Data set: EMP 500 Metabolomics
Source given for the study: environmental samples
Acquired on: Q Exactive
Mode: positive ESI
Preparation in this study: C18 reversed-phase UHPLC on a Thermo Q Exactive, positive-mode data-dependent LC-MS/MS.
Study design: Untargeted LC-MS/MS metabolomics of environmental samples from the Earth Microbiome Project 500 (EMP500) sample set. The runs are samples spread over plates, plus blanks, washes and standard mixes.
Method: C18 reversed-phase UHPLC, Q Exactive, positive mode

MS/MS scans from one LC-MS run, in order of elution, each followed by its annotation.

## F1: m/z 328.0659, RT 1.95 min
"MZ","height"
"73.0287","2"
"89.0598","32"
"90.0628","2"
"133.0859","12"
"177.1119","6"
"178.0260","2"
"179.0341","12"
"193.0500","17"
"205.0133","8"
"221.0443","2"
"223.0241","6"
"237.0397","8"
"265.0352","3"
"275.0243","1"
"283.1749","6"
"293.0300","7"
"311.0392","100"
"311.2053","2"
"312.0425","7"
Ion C13H14NO9+, likely [M+NH4]+ of C13H10O9; structure open. Confidence 0.99.
Annotated peaks: m/z 89.0598 C4H9O2+; m/z 179.0341 C9H7O4+; m/z 193.0500 C10H9O4+; m/z 223.0241 C10H7O6+; m/z 237.0397 C11H9O6+ loss of C2H5NO3; m/z 293.0300 C13H9O8+ loss of H2O + NH3; m/z 311.0392 C13H11O9+ loss of NH3

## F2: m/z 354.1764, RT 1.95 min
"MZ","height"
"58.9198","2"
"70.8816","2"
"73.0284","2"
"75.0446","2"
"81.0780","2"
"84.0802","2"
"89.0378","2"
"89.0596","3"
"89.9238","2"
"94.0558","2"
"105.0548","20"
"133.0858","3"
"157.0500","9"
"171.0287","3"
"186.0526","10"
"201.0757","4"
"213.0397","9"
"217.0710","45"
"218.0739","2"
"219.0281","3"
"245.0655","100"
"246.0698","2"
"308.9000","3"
Not annotated.

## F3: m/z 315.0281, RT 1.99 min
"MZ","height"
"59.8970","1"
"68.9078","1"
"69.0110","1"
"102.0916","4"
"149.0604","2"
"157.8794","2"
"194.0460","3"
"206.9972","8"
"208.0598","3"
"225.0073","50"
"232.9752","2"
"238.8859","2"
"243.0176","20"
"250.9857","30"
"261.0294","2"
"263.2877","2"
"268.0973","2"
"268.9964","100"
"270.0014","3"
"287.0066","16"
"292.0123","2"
Not annotated.

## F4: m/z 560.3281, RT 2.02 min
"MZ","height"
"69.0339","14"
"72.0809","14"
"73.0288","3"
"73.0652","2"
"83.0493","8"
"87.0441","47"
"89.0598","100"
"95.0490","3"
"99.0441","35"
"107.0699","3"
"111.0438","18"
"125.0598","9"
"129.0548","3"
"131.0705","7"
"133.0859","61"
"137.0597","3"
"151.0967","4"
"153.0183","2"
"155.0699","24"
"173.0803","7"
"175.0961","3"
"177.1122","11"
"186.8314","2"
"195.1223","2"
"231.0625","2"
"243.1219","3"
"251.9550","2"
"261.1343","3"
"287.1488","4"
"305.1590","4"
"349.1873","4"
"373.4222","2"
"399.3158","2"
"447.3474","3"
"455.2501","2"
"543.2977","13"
Ion C24H50NO13+, likely [M+NH4]+ of C24H46O13; structure open. Confidence 0.97.
Annotated peaks: m/z 69.0339 C4H5O+; m/z 83.0493 C5H7O+; m/z 87.0441 C4H7O2+; m/z 89.0598 C4H9O2+; m/z 99.0441 C5H7O2+; m/z 111.0438 C6H7O2+; m/z 125.0598 C7H9O2+; m/z 131.0705 C6H11O3+; m/z 133.0859 C6H13O3+; m/z 155.0699 C8H11O3+; m/z 173.0803 C8H13O4+; m/z 177.1122 C8H17O4+; m/z 287.1488 C14H23O6+

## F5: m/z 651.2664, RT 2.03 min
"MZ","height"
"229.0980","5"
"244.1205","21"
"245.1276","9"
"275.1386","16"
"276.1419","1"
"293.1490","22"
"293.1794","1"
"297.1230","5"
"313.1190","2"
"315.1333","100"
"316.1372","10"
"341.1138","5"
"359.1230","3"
Not annotated.

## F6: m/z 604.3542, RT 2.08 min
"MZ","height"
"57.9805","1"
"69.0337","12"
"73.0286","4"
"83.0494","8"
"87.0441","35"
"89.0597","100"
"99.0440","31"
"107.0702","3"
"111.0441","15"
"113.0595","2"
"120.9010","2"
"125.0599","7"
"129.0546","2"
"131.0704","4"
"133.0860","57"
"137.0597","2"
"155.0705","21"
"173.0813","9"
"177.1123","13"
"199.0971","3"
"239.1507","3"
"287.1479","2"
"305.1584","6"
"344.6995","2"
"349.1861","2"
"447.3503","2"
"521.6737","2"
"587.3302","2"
Ion C26H54NO14+, likely [M+NH4]+ of C26H50O14; structure open. Confidence 0.95.
Annotated peaks: m/z 69.0337 C4H5O+; m/z 83.0494 C5H7O+; m/z 87.0441 C4H7O2+; m/z 89.0597 C4H9O2+; m/z 99.0440 C5H7O2+; m/z 111.0441 C6H7O2+; m/z 125.0599 C7H9O2+; m/z 131.0704 C6H11O3+; m/z 133.0860 C6H13O3+; m/z 155.0705 C8H11O3+; m/z 173.0813 C8H13O4+; m/z 177.1123 C8H17O4+; m/z 305.1584 C14H25O7+

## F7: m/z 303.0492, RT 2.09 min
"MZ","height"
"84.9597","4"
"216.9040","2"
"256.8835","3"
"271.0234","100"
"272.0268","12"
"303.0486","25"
Composition C15H11O7+; not identified further. Confidence 0.95.

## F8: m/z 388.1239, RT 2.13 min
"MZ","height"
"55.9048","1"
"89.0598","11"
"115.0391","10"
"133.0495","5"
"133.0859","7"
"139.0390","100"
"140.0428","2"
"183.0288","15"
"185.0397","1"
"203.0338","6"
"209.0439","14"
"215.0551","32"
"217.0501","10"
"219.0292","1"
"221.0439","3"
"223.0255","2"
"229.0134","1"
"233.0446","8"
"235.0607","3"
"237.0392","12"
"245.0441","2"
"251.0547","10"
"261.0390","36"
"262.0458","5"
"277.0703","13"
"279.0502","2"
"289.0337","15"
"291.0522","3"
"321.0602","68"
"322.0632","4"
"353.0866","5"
Ion C16H22NO10+, likely [M+NH4]+ of C16H18O10; structure open. Confidence 0.96.
Candidates for C16H18O10 [M+NH4]+, with the chance of each: COC(=O)C1=C(O)C(C(=O)OC)C2C(C(=O)OC)=C(O)C(C(=O)OC)C12: 0.22; other: 0.78
Annotated peaks: m/z 89.0598 C4H9O2+; m/z 115.0391 C5H7O3+; m/z 133.0495 C5H9O4+; m/z 133.0859 C6H13O3+; m/z 139.0390 C7H7O3+; m/z 183.0288 C8H7O5+; m/z 203.0338 C11H7O4+; m/z 209.0439 C10H9O5+; m/z 215.0551 C9H11O6+; m/z 237.0392 C11H9O6+; m/z 251.0547 C12H11O6+; m/z 261.0390 C13H9O6+; m/z 277.0703 C14H13O6+; m/z 289.0337 C14H9O7+ loss of C2H13NO3; m/z 321.0602 C15H13O8+ loss of CH9NO2; m/z 353.0866 C16H17O9+ loss of H2O + NH3

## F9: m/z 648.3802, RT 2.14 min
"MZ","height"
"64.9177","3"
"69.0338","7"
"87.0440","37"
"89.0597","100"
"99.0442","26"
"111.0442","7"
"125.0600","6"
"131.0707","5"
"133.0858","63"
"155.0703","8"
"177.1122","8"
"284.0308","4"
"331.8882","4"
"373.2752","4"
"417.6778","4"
Ion C28H58NO15+, likely [M+NH4]+ of C28H54O15; structure open. Confidence 0.93.
Candidates for C28H54O15 [M+NH4]+, with the chance of each: OCCOCCOCCOCCOCCOCCOC1COC2C(OCCOCCOCCOCCOCCO)COC12 (in silico): 0.14; other: 0.86
Annotated peaks: m/z 69.0338 C4H5O+; m/z 87.0440 C4H7O2+; m/z 89.0597 C4H9O2+; m/z 99.0442 C5H7O2+; m/z 111.0442 C6H7O2+; m/z 125.0600 C7H9O2+; m/z 131.0707 C6H11O3+; m/z 133.0858 C6H13O3+; m/z 155.0703 C8H11O3+; m/z 177.1122 C8H17O4+

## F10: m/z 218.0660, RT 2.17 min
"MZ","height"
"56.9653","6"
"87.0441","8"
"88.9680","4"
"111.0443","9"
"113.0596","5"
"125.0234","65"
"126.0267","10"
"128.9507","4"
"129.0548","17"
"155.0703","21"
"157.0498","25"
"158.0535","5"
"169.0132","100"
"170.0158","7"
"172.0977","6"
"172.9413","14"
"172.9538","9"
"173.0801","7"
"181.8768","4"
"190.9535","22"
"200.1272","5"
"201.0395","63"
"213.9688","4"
Ion C8H12NO6+, likely [M+NH4]+ of C8H8O6; structure open. Confidence 0.92.
Annotated peaks: m/z 87.0441 C4H7O2+; m/z 111.0443 C6H7O2+; m/z 113.0596 C6H9O2+; m/z 125.0234 C6H5O3+ loss of C2H7NO3; m/z 129.0548 C6H9O3+ loss of C2H3NO3; m/z 157.0498 C7H9O4+ loss of CH3NO2; m/z 169.0132 C7H5O5+ loss of CH7NO; m/z 201.0395 C8H9O6+ loss of NH3

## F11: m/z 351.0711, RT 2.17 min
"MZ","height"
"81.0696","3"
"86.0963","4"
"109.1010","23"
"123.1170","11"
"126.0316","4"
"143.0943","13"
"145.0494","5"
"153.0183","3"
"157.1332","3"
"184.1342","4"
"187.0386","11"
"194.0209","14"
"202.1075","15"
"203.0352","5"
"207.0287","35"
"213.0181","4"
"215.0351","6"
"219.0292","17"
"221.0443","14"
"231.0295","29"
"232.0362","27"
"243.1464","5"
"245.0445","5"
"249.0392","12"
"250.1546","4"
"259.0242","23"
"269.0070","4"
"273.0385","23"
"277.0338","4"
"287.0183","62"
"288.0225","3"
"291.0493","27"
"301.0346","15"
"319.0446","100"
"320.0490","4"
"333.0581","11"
Ion C16H15O9+, likely [M+H]+ of C16H14O9; structure open. Confidence 0.95.
Annotated peaks: m/z 145.0494 C6H9O4+; m/z 187.0386 C11H7O3+; m/z 194.0209 C9H6O5+•; m/z 207.0287 C10H7O5+; m/z 215.0351 C12H7O4+; m/z 219.0292 C11H7O5+; m/z 221.0443 C11H9O5+; m/z 231.0295 C12H7O5+; m/z 232.0362 C12H8O5+•; m/z 245.0445 C13H9O5+; m/z 249.0392 C12H9O6+; m/z 259.0242 C13H7O6+ loss of C3H8O3; m/z 273.0385 C14H9O6+ loss of C2H6O3; m/z 277.0338 C13H9O7+ loss of C3H6O2; m/z 291.0493 C14H11O7+ loss of C2H4O2; m/z 301.0346 C15H9O7+ loss of CH6O2; m/z 319.0446 C15H11O8+ loss of CH4O

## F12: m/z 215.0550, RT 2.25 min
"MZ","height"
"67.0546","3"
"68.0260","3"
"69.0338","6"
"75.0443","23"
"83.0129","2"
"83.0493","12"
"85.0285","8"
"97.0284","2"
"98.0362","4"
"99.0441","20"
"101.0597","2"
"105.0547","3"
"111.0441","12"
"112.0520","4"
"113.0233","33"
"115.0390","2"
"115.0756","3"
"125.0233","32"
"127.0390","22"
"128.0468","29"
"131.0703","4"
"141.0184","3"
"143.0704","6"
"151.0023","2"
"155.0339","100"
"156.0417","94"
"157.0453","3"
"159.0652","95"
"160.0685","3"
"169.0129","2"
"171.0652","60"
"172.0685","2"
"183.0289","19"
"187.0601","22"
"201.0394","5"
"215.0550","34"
Ion C9H11O6+, likely [M+H]+ of C9H10O6; structure open. Confidence 0.94.
Annotated peaks: m/z 69.0338 C4H5O+; m/z 75.0443 C3H7O2+; m/z 83.0493 C5H7O+; m/z 85.0285 C4H5O2+; m/z 99.0441 C5H7O2+; m/z 111.0441 C6H7O2+; m/z 113.0233 C5H5O3+; m/z 125.0233 C6H5O3+ loss of C3H6O3; m/z 127.0390 C6H7O3+ loss of C3H4O3; m/z 131.0703 C6H11O3+ loss of C3O3; m/z 143.0704 C7H11O3+ loss of C2O3; m/z 155.0339 C7H7O4+ loss of C2H4O2; m/z 156.0417 C7H8O4+•; m/z 159.0652 C7H11O4+ loss of C2O2; m/z 171.0652 C8H11O4+ loss of CO2; m/z 183.0289 C8H7O5+ loss of CH4O; m/z 187.0601 C8H11O5+ loss of CO; m/z 201.0394 C8H9O6+ loss of CH2; m/z 215.0550 C9H11O6+ precursor

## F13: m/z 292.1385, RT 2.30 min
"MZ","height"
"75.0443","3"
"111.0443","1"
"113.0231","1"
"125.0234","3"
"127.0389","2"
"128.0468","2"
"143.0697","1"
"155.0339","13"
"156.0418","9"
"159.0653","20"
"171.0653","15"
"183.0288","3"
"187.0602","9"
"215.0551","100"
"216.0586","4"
Ion C12H22NO7+, likely [M+NH4]+ of C12H18O7; structure open. Confidence 0.97.
Annotated peaks: m/z 155.0339 C7H7O4+; m/z 159.0653 C7H11O4+; m/z 171.0653 C8H11O4+; m/z 187.0602 C8H11O5+; m/z 215.0551 C9H11O6+ loss of C3H11NO

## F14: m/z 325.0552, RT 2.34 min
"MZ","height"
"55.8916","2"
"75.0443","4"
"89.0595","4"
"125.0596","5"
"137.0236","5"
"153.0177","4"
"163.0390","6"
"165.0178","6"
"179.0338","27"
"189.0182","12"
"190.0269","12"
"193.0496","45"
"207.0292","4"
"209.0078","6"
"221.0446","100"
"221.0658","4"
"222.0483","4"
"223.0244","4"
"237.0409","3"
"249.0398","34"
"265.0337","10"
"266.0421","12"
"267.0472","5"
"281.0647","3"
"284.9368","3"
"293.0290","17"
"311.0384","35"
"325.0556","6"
Composition C14H13O9+; not identified further. Confidence 0.97.
Annotated peaks: m/z 75.0443 C3H7O2+; m/z 125.0596 C7H9O2+; m/z 137.0236 C7H5O3+; m/z 153.0177 C7H5O4+; m/z 163.0390 C9H7O3+; m/z 165.0178 C8H5O4+; m/z 179.0338 C9H7O4+; m/z 190.0269 C10H6O4+•; m/z 193.0496 C10H9O4+; m/z 209.0078 C9H5O6+; m/z 221.0446 C11H9O5+; m/z 249.0398 C12H9O6+ loss of C2H4O3; m/z 265.0337 C12H9O7+ loss of C2H4O2; m/z 266.0421 C12H10O7+•; m/z 293.0290 C13H9O8+ loss of CH4O; m/z 311.0384 C13H11O9+ loss of CH2; m/z 325.0556 C14H13O9+ precursor

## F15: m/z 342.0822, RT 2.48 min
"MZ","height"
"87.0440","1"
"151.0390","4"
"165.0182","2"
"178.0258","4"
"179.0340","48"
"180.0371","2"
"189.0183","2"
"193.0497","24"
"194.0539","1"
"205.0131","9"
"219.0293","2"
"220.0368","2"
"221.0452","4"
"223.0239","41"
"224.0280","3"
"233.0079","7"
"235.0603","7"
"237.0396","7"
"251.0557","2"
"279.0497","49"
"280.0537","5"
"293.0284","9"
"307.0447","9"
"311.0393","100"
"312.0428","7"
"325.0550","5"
Ion C14H16NO9+, likely [M+NH4]+ of C14H12O9; structure open. Confidence 0.99.
Annotated peaks: m/z 151.0390 C8H7O3+; m/z 179.0340 C9H7O4+; m/z 193.0497 C10H9O4+; m/z 223.0239 C10H7O6+; m/z 235.0603 C12H11O5+; m/z 237.0396 C11H9O6+; m/z 279.0497 C13H11O7+ loss of CH5NO2; m/z 293.0284 C13H9O8+ loss of CH7NO; m/z 307.0447 C14H11O8+ loss of H2O + NH3; m/z 311.0393 C13H11O9+ loss of CH5N; m/z 325.0550 C14H13O9+ loss of NH3

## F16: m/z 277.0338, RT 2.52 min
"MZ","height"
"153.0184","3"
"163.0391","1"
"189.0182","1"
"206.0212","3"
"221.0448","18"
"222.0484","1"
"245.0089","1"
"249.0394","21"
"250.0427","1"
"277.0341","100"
Best ion formula, uncertain: C13H9O7+. Confidence 0.81.
Annotated peaks: m/z 153.0184 C7H5O4+; m/z 163.0391 C9H7O3+; m/z 206.0212 C10H6O5+•; m/z 221.0448 C11H9O5+ loss of C2O2; m/z 249.0394 C12H9O6+ loss of CO; m/z 277.0341 C13H9O7+ precursor

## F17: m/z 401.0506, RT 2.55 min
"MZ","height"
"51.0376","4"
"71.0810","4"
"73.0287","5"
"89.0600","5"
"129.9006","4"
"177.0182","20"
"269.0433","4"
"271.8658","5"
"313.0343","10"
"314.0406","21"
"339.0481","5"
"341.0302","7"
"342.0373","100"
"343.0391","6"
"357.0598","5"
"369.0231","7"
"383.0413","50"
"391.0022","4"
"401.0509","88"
Ion C19H13O10+, likely [M+H]+ of C19H12O10; structure open. Confidence 0.90.
Candidates for C19H12O10 [M+H]+, with the chance of each: Kynapcin-28, COC(=O)c1oc2cc(O)c(O)cc2c1-c1c(C(=O)O)oc2cc(O)c(O)cc12: 0.21; other: 0.79
Annotated peaks: m/z 73.0287 C3H5O2+; m/z 177.0182 C9H5O4+; m/z 269.0433 C15H9O5+; m/z 313.0343 C16H9O7+ loss of C3H4O3; m/z 314.0406 C16H10O7+•; m/z 339.0481 C18H11O7+ loss of CH2O3; m/z 341.0302 C17H9O8+ loss of C2H4O2; m/z 342.0373 C17H10O8+•; m/z 357.0598 C18H13O8+ loss of CO2; m/z 383.0413 C19H11O9+ loss of H2O; m/z 401.0509 C19H13O10+ precursor

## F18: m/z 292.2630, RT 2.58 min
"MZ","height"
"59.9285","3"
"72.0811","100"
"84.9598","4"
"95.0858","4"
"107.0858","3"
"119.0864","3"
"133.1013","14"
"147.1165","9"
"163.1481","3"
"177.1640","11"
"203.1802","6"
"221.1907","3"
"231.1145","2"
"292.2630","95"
Composition C19H34NO+; not identified further. Confidence 0.98.
Annotated peaks: m/z 72.0811 C4H10N+; m/z 133.1013 C10H13+; m/z 147.1165 C11H15+; m/z 177.1640 C13H21+; m/z 203.1802 C15H23+ loss of C4H11NO; m/z 292.2630 C19H34NO+ precursor
